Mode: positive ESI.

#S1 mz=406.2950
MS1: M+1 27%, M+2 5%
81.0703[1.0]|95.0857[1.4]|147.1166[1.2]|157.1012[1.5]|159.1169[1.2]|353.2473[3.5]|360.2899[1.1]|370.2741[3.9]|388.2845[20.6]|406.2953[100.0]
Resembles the [M+H]+ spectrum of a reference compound (COC(=O)CCC(C)C1CCC2C3CC(=O)C4CC(O)CCC4(C)C3CCC12C, m/z 405.2999); the precursor differs by +N -CH. (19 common, 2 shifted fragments) So [M+H]+ of C24H39NO4. Treat the relationship as a lead only. Eluted at 11.9 min. Energy setting: 30.

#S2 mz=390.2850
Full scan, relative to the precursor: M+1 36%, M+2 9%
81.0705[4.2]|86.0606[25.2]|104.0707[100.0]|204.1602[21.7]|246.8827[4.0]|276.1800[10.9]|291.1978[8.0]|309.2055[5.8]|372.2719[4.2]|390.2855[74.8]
Ion formula probably C20H40NO6+. Another ion of the same compound would help confirm this. (p = 0.65). Eluted at 11.9 min. Energy setting: 30.

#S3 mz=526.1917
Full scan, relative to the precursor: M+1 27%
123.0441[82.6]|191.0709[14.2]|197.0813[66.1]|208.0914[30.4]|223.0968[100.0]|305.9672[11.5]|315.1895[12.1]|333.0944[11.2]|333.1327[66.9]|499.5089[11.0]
Likely formula C24H28O12 ([M+NH4]+, ion C24H32NO12+). Class: Isoflavonoids. (p = 0.90). Eluted at 11.9 min. Energy setting: 30.

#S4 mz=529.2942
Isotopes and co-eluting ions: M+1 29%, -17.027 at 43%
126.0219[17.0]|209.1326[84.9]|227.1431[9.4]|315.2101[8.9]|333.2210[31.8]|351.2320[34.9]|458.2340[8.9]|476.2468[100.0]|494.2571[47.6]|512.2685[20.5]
Likely formula C26H41NO7S ([M+NH4]+, ion C26H45N2O7S+). Class: Steroids and steroid derivatives. (p = 0.97). Eluted at 12.0 min. Energy setting: 30.
Possible structures for C26H41NO7S [M+NH4]+ (probability): 0.13 CC(CCC(=O)NCCS(=O)(=O)O)C1CCC2C3C(=O)CC4CC(=O)CCC4(C)C3CC(O)C12C (in silico); 0.87 something else

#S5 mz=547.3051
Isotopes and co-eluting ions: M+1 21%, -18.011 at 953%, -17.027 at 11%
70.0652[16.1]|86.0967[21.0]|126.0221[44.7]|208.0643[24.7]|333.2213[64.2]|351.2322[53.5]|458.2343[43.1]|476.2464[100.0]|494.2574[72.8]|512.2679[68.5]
Likely formula C26H43NO8S ([M+NH4]+, ion C26H47N2O8S+). Class: Steroids and steroid derivatives. (p = 0.97). Eluted at 12.0 min. Energy setting: 30.

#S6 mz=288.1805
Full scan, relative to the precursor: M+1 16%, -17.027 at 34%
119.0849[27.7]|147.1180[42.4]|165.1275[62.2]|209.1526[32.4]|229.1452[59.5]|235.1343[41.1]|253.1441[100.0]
Likely formula C14H22O5 ([M+NH4]+, ion C14H26NO5+). (p = 0.93). Eluted at 12.0 min. Energy setting: 30.

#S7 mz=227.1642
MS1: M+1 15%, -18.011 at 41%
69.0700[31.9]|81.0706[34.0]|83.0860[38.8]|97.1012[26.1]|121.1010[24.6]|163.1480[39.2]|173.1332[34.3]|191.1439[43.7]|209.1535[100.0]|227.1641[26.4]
The ion is C13H23O3+. (p = 0.99). Eluted at 12.0 min. Energy setting: 30.

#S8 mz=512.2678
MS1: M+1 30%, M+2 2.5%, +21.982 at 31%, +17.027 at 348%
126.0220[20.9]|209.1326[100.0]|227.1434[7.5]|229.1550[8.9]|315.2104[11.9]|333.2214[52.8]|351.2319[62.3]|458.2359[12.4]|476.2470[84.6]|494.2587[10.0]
The ion is C26H42NO7S+. Class: Steroids and steroid derivatives. (p = 0.99) May be an in-source fragment of S4. Eluted at 12.0 min. Energy setting: 30.

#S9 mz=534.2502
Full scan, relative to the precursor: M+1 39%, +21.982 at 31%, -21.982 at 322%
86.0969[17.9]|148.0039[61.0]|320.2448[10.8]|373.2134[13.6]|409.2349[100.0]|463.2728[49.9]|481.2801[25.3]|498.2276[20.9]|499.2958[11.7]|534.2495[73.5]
Likely formula C26H41NO7S ([M+Na]+, ion C26H41NNaO7S+). Class: Steroids and steroid derivatives. (p = 0.94). Eluted at 12.0 min. Energy setting: 30.

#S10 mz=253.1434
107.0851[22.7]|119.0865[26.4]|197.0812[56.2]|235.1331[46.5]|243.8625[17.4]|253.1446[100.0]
The ion is C14H21O4+. (p = 0.96). Eluted at 12.0 min. Energy setting: 30.
Possible structures for C14H20O4 [M+H]+ (probability): 0.06 ubiquinol, COc1c(O)c(C)c(CC=C(C)C)c(O)c1OC; 0.04 CC(C)=CCC=C1CCC(C(=O)O)C(C(=O)O)C1; 0.03 2-methyl-1-(2,4,6-trihydroxy-3-propylphenyl)butan-1-one, CCCc1c(O)cc(O)c(C(=O)C(C)CC)c1O; 0.87 something else

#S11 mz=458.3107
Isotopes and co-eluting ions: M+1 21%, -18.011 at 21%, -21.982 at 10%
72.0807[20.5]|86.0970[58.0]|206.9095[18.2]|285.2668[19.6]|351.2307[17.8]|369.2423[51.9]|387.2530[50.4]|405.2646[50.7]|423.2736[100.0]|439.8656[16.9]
The ion is C24H44NO7+. Class: Steroids and steroid derivatives. (p = 0.98). Eluted at 12.0 min. Energy setting: 30.

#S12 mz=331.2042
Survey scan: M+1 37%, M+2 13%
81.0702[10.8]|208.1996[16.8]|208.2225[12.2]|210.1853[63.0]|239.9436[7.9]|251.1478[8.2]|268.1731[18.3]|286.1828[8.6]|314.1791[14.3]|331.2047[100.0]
The ion is C16H31N2O3S+. Class: Carboxylic acids and derivatives. (p = 0.94). Eluted at 12.1 min. Energy setting: 30.

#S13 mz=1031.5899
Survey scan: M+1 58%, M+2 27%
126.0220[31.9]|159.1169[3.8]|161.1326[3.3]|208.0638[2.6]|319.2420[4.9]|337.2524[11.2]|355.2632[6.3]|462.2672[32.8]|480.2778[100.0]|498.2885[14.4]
The ion is C52H91N2O14S2+. (p = 1.00). Eluted at 12.1 min. Energy setting: 30.
Possible structures for C26H45NO7S [2M+H]+ (probability): 0.30 taurohyocholic acid, CC(CCC(=O)NCCS(=O)(=O)O)C1CCC2C3C(O)C(O)C4CC(O)CCC4(C)C3CCC12C; 0.70 something else

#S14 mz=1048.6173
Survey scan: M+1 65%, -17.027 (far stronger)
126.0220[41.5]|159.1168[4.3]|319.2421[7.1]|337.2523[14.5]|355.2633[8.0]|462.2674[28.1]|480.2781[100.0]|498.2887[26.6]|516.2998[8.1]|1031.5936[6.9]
The ion is C52H94N3O14S2+. Another ion of the same compound would help confirm this. (p = 0.98). Eluted at 12.2 min. Energy setting: 30.

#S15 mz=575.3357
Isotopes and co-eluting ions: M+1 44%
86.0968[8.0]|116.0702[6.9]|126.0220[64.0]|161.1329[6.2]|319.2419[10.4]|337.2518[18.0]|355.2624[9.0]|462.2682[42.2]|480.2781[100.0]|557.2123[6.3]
Likely formula C28H47NO8S ([M+NH4]+, ion C28H51N2O8S+). Class: Steroids and steroid derivatives. (p = 0.97). Eluted at 12.2 min. Energy setting: 30.

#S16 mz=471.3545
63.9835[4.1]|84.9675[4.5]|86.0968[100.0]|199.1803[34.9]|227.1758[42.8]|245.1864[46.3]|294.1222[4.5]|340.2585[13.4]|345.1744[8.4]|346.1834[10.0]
Likely formula C24H46N4O5 ([M+H]+, ion C24H47N4O5+). (p = 0.98). Eluted at 12.2 min. Energy setting: 30.

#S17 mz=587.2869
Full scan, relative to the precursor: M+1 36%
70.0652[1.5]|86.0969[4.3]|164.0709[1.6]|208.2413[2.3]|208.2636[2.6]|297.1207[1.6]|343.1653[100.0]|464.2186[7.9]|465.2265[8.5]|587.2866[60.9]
Likely formula C33H38N4O6 ([M+H]+, ion C33H39N4O6+). Class: Tetrapyrroles and derivatives. (p = 0.94). Eluted at 12.2 min. Energy setting: 30.
Possible structures for C33H38N4O6 [M+H]+ (probability): 0.13 C=CC1=C(C)C(Cc2[nH]c(C=C3N=C(CC4NC(=O)C(C)=C4C=C)C(C)=C3CCC(=O)O)c(CCC(=O)O)c2C)NC1=O (in silico); 0.87 something else

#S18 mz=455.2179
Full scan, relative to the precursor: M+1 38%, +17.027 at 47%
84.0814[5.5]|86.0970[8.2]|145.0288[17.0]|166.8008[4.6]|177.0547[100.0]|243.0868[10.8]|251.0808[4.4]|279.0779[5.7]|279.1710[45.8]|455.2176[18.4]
Likely formula C25H30N2O6 ([M+H]+, ion C25H31N2O6+). Class: Cinnamic acids and derivatives. (p = 0.97). Eluted at 12.2 min. Energy setting: 30.
Possible structures for C25H30N2O6 [M+H]+ (probability): 0.21 COc1cc(C=CC(=O)NCCCCCNC(=O)C=Cc2ccc(O)c(OC)c2)ccc1O (in silico); 0.79 something else

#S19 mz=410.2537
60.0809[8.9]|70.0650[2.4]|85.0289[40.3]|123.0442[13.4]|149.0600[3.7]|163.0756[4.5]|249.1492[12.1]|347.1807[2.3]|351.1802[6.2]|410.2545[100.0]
CAR 15:4;O2, C22H35NO6, [M+H]+; acylcarnitine by its class-specific fragments. Eluted at 12.2 min. Energy setting: 30.

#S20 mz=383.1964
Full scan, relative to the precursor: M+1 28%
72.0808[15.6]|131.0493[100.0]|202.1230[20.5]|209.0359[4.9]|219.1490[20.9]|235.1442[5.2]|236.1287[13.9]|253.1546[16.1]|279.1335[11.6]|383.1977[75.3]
Likely formula C22H26N2O4 ([M+H]+, ion C22H27N2O4+). Class: Cinnamic acids and derivatives. (p = 0.97). Eluted at 12.3 min. Energy setting: 30.
Possible structures for C22H26N2O4 [M+H]+ (probability): 0.19 O=C(C=Cc1ccccc1)NCCCCNC(=O)CCc1ccc(O)c(O)c1 (in silico); 0.81 something else

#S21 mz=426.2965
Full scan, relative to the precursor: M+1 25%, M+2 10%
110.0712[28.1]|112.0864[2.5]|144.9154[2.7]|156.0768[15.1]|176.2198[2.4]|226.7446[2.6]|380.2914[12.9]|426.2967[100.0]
Likely formula C22H39N3O5 ([M+H]+, ion C22H40N3O5+). (p = 0.86). Eluted at 12.3 min. Energy setting: 30.
Possible structures for C22H39N3O5 [M+H]+ (probability): 0.11 O=C(CCCCCCCCC(O)CCCCCCO)NC(Cc1cnc[nH]1)C(=O)O (in silico); 0.06 O=C(CC(O)CCCCCCCCCCCCCO)NC(Cc1c[nH]cn1)C(=O)O (in silico); 0.83 something else

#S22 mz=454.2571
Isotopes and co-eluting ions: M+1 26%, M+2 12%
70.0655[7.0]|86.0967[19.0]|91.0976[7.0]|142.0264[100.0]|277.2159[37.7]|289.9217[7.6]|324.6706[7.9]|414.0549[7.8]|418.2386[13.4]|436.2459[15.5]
Best formula C20H40NO8P as [M+H]+; not identified further. Eluted at 12.3 min. Energy setting: 30.

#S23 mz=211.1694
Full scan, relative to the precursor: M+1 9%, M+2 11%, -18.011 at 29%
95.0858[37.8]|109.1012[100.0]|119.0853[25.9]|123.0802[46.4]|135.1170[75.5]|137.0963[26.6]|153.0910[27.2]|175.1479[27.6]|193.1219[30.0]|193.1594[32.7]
Likely formula C13H22O2 ([M+H]+, ion C13H23O2+). (p = 0.81). Eluted at 12.3 min. Energy setting: 30.

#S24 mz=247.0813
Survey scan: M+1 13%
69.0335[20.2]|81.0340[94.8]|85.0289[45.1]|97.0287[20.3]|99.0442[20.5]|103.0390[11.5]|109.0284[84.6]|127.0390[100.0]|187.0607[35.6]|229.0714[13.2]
The ion is C10H15O7+. (p = 1.00). Eluted at 12.3 min. Energy setting: 30.

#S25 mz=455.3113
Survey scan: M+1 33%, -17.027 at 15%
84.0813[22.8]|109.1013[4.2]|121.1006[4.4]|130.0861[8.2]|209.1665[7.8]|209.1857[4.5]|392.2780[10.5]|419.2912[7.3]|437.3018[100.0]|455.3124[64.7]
The ion is C24H43N2O6+. (p = 0.99). Eluted at 12.3 min. Energy setting: 30.

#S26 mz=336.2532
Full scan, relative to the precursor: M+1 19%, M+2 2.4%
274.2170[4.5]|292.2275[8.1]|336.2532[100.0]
The ion is C20H34NO3+. (p = 0.99). Eluted at 12.3 min. Energy setting: 30.

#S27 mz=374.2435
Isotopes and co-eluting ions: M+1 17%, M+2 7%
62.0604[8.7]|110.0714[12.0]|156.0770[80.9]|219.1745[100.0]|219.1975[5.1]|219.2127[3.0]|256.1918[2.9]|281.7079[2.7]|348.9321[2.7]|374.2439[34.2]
Likely formula C21H31N3O3 ([M+H]+, ion C21H32N3O3+). (p = 0.97). Eluted at 12.3 min. Energy setting: 30.
Possible structures for C21H31N3O3 [M+H]+ (probability): 0.20 CC(C)(C)c1cc(CNC(Cc2cnc[nH]2)C(=O)O)cc(C(C)(C)C)c1O (in silico); 0.80 something else

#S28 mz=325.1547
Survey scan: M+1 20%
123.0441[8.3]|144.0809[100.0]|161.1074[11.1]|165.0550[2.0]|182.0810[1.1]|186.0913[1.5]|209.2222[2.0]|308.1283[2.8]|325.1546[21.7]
The ion is C19H21N2O3+. Class: Indoles and derivatives. (p = 1.00). Eluted at 12.3 min. Energy setting: 30.

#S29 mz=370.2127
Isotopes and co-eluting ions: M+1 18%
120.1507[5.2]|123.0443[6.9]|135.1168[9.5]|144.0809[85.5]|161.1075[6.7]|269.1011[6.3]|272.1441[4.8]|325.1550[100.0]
Likely formula C21H24N2O3 ([M+NH4]+, ion C21H28N3O3+). (p = 0.71). Eluted at 12.3 min. Energy setting: 30.
Possible structures for C21H24N2O3 [M+NH4]+ (probability): 0.15 O=C(CCCCc1ccc(O)c(O)c1)NCCc1c[nH]c2ccccc12 (in silico); 0.85 something else

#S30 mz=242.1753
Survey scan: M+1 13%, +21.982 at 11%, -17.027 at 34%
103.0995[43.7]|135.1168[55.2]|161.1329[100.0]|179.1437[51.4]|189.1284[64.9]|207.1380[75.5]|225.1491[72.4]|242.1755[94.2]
The ion is C13H24NO3+. (p = 1.00). Eluted at 12.3 min. Energy setting: 30.

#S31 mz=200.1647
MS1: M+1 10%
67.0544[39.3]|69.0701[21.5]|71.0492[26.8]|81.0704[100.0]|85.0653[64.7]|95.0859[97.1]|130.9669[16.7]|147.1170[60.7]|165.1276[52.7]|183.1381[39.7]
The ion is C11H22NO2+. (p = 0.98). Eluted at 12.4 min. Energy setting: 30.

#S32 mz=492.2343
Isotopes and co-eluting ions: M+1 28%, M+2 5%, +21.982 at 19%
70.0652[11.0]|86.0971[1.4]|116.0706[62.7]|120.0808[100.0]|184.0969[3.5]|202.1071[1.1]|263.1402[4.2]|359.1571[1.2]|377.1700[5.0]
Likely formula C24H33N3O8 ([M+H]+, ion C24H34N3O8+). Class: Carboxylic acids and derivatives. (p = 0.99). Eluted at 12.4 min. Energy setting: 30.

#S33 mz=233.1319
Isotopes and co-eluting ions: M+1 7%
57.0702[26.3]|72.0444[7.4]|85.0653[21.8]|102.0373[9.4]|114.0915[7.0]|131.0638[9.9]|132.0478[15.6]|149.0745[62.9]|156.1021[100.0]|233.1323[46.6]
The ion is C10H21N2O2S+. Class: Carboxylic acids and derivatives. (p = 1.00). Eluted at 12.4 min. Energy setting: 30.

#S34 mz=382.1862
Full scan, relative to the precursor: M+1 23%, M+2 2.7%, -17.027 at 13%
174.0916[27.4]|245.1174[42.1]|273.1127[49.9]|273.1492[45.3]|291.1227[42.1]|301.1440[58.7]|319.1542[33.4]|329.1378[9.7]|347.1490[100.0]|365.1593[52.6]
The ion is C19H28NO7+. (p = 1.00). Eluted at 12.4 min. Energy setting: 30.

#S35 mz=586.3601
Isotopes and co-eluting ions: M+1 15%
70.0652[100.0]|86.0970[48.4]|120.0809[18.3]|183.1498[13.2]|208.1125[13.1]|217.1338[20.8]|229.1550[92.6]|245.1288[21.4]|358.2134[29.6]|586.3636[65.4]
Likely formula C31H47N5O6 ([M+H]+, ion C31H48N5O6+). Class: Polypeptides. (p = 0.98). Eluted at 12.4 min. Energy setting: 30.

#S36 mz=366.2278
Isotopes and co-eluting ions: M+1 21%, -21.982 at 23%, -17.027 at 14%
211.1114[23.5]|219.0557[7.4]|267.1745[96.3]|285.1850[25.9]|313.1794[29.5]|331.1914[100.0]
Likely formula C20H28O5 ([M+NH4]+, ion C20H32NO5+). Class: Prenol lipids. (p = 0.97). Eluted at 12.4 min. Energy setting: 30.

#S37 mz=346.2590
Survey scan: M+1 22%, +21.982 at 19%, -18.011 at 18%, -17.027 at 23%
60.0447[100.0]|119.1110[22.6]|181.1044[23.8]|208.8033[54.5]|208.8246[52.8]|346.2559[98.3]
No confident match or formula. Eluted at 12.4 min. Energy setting: 30.

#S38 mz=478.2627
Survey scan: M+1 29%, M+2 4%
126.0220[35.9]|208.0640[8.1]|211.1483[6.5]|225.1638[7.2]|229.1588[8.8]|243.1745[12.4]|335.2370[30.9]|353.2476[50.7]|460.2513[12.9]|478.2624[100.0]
The ion is C26H40NO5S+. Class: Steroids and steroid derivatives. Possibly formed in the source. (p = 0.99). Eluted at 12.5 min. Energy setting: 30.

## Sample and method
MS platform: Thermo Q Exactive Orbitrap
Study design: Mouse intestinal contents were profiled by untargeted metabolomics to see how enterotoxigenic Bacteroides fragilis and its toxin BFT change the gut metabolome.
Run type: pooled QC
Sample: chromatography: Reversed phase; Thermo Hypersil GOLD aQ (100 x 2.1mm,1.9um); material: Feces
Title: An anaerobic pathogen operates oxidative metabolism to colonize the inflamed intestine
